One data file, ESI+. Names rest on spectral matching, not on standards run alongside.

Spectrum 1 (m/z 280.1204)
91.054 10 C7H7+ loss of C7H11NO5
116.070 61 C5H10NO2+ loss of C9H8O3
120.082 15 C8H10N+ loss of C6H8O5
128.112 11
132.081 10 C9H10N+ loss of C5H8O5
136.077 98 C8H10NO+ loss of C6H8O4
145.074 12
214.146 13
215.153 14
234.112 19 C13H16NO3+ loss of CH2O2
261.153 10
262.107 32 C14H16NO4+ loss of H2O
263.116 15
280.120 100 C14H18NO5+ (precursor)
Annotation: Composition C14H18NO5+; not identified further. Estimated probability 0.90. Elutes at 92 s.

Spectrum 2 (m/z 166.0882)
84.080 12 C5H10N+ loss of C4H2O2
84.957 9
110.037 11
111.040 5
116.963 5
120.081 88 C8H10N+ loss of CH2O2
120.977 8
129.101 9
143.977 7
143.999 25
149.063 6
158.098 5
161.983 7
166.087 100 C9H12NO2+ (precursor)
Annotation: C9H12NO2+; most likely C9H11NO2 as [M+H]+. No structure assigned. Estimated probability 0.92. Elutes at 93 s.
Possible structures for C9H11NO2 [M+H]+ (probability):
Phenylalanine, NC(Cc1ccccc1)C(=O)O 39%
none of these 61%

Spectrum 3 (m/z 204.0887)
86.097 23 C5H12N+ loss of C3H2O5
97.028 18 C5H5O2+ loss of C3H9NO3
126.060 26
132.102 100 C6H14NO2+ loss of C2O3
138.058 50 C7H8NO2+ loss of CH6O3
144.066 69 C6H10NO3+ loss of C2H4O2
159.121 13
168.067 32 C8H10NO3+ loss of 2 H2O
176.993 12
186.078 63 C8H12NO4+ loss of H2O
187.082 24
190.989 13
202.124 12
204.085 31
Annotation: Composition C8H14NO5+; not identified further. May be an in-source fragment. Estimated probability 0.99. Elutes at 92 s.

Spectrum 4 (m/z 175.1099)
84.046 8 C4H6NO+ loss of C3H9NO2
86.098 12 C5H12N+ loss of C2H3NO3
98.060 5 C5H8NO+ loss of C2H7NO2
114.053 6
118.086 61 C5H12NO2+ loss of C2H3NO
129.102 30 C6H13N2O+ loss of CH2O2
130.087 17 C6H12NO2+ loss of CH3NO
147.113 7 C6H15N2O2+ loss of CO
149.017 9
155.973 9
157.098 22 C7H13N2O2+ loss of H2O
158.090 9
173.127 9
175.108 100 C7H15N2O3+ (precursor)
Annotation: C7H15N2O3+; most likely C7H14N2O3 as [M+H]+. No structure assigned. Estimated probability 0.97. Elutes at 34 s.
Possible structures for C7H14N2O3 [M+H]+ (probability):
Gly-Val, CC(C)C(NC(=O)CN)C(=O)O 42%
Glycylnorvaline, CCCC(NC(=O)CN)C(=O)O 14%
none of these 44%

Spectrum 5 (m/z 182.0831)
116.986 7
127.036 4
136.076 45 C8H10NO+ loss of CH2O2
137.086 9
138.130 7
139.958 7
140.108 5
141.966 13
150.070 16
159.971 21
164.072 100 C9H10NO2+ loss of H2O
165.099 11
170.064 6
182.083 45 C9H12NO3+ (precursor)
Annotation: C9H12NO3+; most likely C9H11NO3 as [M+H]+. No structure assigned. Estimated probability 0.94. Elutes at 185 s.

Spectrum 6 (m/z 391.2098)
212.132 20 C11H18NO3+ loss of C6H13NO5
229.156 6 C11H21N2O3+ loss of C6H10O5
230.142 74 C11H20NO4+ loss of C6H11NO4
231.142 14
248.149 8 C11H22NO5+ loss of C6H9NO3
307.168 36 C16H23N2O4+ loss of CH8O4
355.188 52 C17H27N2O6+ loss of 2 H2O
356.192 12
357.202 9
373.198 37 C17H29N2O7+ loss of H2O
374.196 8
375.216 9
389.204 8
391.210 100 C17H31N2O8+ (precursor)
Annotation: C17H31N2O8+; most likely C17H30N2O8 as [M+H]+. No structure assigned. Estimated probability 0.94. Elutes at 112 s.

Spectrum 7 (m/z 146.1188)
84.044 5 C4H6NO+ loss of C3H10O
84.080 3 C5H10N+ loss of C2H6O2
86.098 2 C5H12N+ loss of C2H4O2
87.044 12 C4H7O2+ loss of C3H9N
90.056 1 C3H8NO2+ loss of C4H8
102.055 6 C4H8NO2+ loss of C3H8
102.093 1 C5H12NO+ loss of C2H4O
111.045 1
128.071 1
128.108 1 C7H14NO+ loss of H2O
130.053 5
130.087 11 C6H12NO2+ loss of CH4
131.033 1
146.119 100 C7H16NO2+ (precursor)
Annotation: Composition C7H16NO2+; not identified further. Estimated probability 1.00. Elutes at 18 s.

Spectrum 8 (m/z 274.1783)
84.081 10 C5H10N+ loss of C7H14N2O4
86.096 7 C5H12N+ loss of C7H12N2O4
116.067 10
118.088 14 C5H12NO2+ loss of C7H12N2O2
128.109 10 C7H14NO+ loss of C5H10N2O3
129.103 100 C6H13N2O+ loss of C6H11NO3
130.104 13
132.105 10
133.034 8
143.083 10 C6H11N2O2+ loss of C6H13NO2
157.098 68 C7H13N2O2+ loss of C5H11NO2
158.101 13
258.121 7
274.181 27 C12H24N3O4+ (precursor)
Annotation: C12H24N3O4+; most likely C12H23N3O4 as [M+H]+. No structure assigned. Estimated probability 0.92. Elutes at 108 s.

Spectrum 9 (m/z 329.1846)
86.096 18 C5H12N+
116.071 24 C5H10NO2+
127.086 15 C6H11N2O+
169.099 14 C8H13N2O2+ loss of C6H12N2O3
178.088 18 C10H12NO2+ loss of C4H13N3O3
186.126 100 C8H16N3O2+ loss of C6H9NO3
214.122 79
215.128 17
243.134 19 C11H19N2O4+ loss of C3H6N2O
264.127 15
292.120 15
310.130 46
311.295 33
329.186 29 C14H25N4O5+ (precursor)
Annotation: C14H25N4O5+; most likely C14H24N4O5 as [M+H]+. No structure assigned. Estimated probability 0.94. Elutes at 102 s.
Possible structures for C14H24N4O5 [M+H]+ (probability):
Asn-Val-Pro, CC(C)C(NC(=O)C(N)CC(N)=O)C(=O)N1CCCC1C(=O)O 43%
none of these 57%

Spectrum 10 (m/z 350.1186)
86.096 2
114.038 9 C5H8NS+
160.044 100 C6H10NO2S+ loss of C10H10N2O2
161.048 7
162.041 5
191.083 11 C10H11N2O2+ loss of C6H9NO2S
210.116 5
243.148 2
287.199 2
315.191 2
348.177 2
350.118 14 C16H20N3O4S+ (precursor)
Annotation: C16H20N3O4S+; most likely C16H19N3O4S as [M+H]+. No structure assigned. Estimated probability 0.97. Elutes at 174 s.
Possible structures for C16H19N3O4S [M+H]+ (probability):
Ampicillin, CC1(C)SC2C(NC(=O)C(N)c3ccccc3)C(=O)N2C1C(=O)O 30%
CC1(C)SC(C2NC(=O)C(c3ccccc3)NC2=O)NC1C(=O)O 13%
none of these 57%

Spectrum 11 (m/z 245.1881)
86.096 100 C5H12N+ loss of C7H13NO3
87.101 14
97.074 11
113.110 7
122.062 7 C7H8NO+ loss of C5H17NO2
132.103 33 C6H14NO2+ loss of C6H11NO
142.114 7
173.078 7
180.106 8
183.139 8 C11H19O2+ loss of CH6N2O
204.107 8
227.087 18
228.134 8
245.186 61 C12H25N2O3+ (precursor)
Annotation: C12H25N2O3+; most likely C12H24N2O3 as [M+H]+. No structure assigned. Estimated probability 0.90. Elutes at 143 s.
Possible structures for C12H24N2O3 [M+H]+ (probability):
Leucylleucine, CC(C)CC(N)C(=O)NC(CC(C)C)C(=O)O 7%
H-Leu-Ile-OH, CCC(C)C(NC(=O)C(N)CC(C)C)C(=O)O 4%
4-methyl-2-(pentylcarbamoylamino)pentanoic acid, CCCCCNC(=O)NC(CC(C)C)C(=O)O 4%
none of these 85%

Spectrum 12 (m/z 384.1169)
136.065 9
162.080 18 C7H8N5+
188.060 10
192.054 12
206.069 9
207.114 2
234.065 8
252.075 100 C9H10N5O4+ (*n1cnc2c(NC(CC(=O)O)C(=O)O)ncnc21)
253.079 8
382.201 5
384.117 62 C14H18N5O8+ (precursor)
Annotation: [M+H]+, C14H17N5O8, O=C(O)CC(Nc1ncnc2c1ncn2C1OC(CO)C(O)C1O)C(=O)O, S-N6-succinyladenosine [level 2] Isomers are not excluded. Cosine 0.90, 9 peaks. Elutes at 103 s.

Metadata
Organism or sample type: Mus musculus
Acquired on: maXis
Preparation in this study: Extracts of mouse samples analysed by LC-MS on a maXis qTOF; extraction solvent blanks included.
Genotype: Cd8a knockout
Model: MUP-uPA
Study: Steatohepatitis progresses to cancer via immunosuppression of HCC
Tags: HCC, NAFLD, NASH
